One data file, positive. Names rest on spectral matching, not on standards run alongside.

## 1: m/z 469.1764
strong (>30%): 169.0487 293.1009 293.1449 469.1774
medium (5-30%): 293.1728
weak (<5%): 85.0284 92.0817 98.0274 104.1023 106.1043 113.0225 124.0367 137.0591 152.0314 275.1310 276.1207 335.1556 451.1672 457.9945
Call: No annotation. Eluted at 633 s.

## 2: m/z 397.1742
strong (>30%): 351.1695 [C21H23N2O3+] 397.1753 [C22H25N2O5+ precursor]
medium (5-30%): 190.0860 [C11H12NO2+]
weak (<5%): 91.0546 [C7H7+] 117.0695 [C9H9+] 118.0647 [C8H8N+] 164.0703 [C9H10NO2+] 191.1063 221.0814 221.1145 235.1071 351.1363
Call: Formula C22H24N2O5, ion [M+H]+. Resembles Benazeprilat (O=C(O)CN1C(=O)C(NC(CCc2ccccc2)C(=O)O)CCc2ccccc21) but not peak for peak; possibly an isomer. Class: Organic acids and derivatives > Carboxylic acids and derivatives. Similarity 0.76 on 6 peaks. Eluted at 634 s.

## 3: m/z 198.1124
strong (>30%): 152.1068 [C9H14NO+] 198.1124 [C10H16NO3+ precursor]
medium (5-30%): 96.0441 [C5H6NO+] 123.0439 [C7H7O2+]
weak (<5%): 69.0698 [C5H9+] 70.9125 81.0703 83.0363 84.0444 [C4H6NO+] 92.0796 95.0856 110.0600 [C6H8NO+] 124.1120 138.0556 138.0658 140.0730 142.0501 [C6H8NO3+] 152.0708 [C8H10NO2+] 170.1175 [C9H16NO2+] 180.0647 180.1019
Call: Composition C10H16NO3+; not identified further. Eluted at 634 s.

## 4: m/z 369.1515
strong (>30%): 193.0845 193.1197 [C10H18NaO2+] 369.1505 [C16H26NaO8+ precursor]
medium (5-30%): 147.1164 [C11H15+] 175.1104 176.1062 199.0216 [C6H8NaO6+] 217.0310 [C6H10NaO7+] 351.1406 [C16H24NaO7+]
weak (<5%): 93.0699 95.0857 107.0853 121.1010 135.1165 [C10H15+] 141.0182 [C6H5O4+] 161.1322 [C12H17+] 163.0000 [C6H4NaO4+] 165.0545 [C9H9O3+] 181.0106 [C6H6NaO5+] 193.0487 [C10H9O4+] 253.1950 310.1251
Call: C16H26NaO8+; most likely C16H26O8 as [M+Na]+. No structure assigned. Eluted at 634 s.

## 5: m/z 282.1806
strong (>30%): 110.0711 [C5H8N3+ histidine immonium] 156.0766 [C6H10N3O2+] 282.1804 [C14H24N3O3+ precursor]
medium (5-30%): 236.1753 [C13H22N3O+] 264.1703 [C14H22N3O2+]
weak (<5%): 57.0700 95.0603 [C5H7N2+] 169.0469
Call: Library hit: CCCCCCCC(=O)NC(Cc1c[nH]cn1)C(=O)O; C14H23N3O3; [M+H]+. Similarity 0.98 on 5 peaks. Eluted at 637 s.

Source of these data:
Species: Homo sapiens
Preparation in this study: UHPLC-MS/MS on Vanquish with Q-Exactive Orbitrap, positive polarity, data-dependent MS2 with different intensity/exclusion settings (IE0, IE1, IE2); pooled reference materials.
Material: urine
Treatment: smokers
Method: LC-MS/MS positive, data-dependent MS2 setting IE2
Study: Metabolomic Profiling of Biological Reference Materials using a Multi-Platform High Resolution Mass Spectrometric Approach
Tags: Metabolomics, Biofluid
Accession: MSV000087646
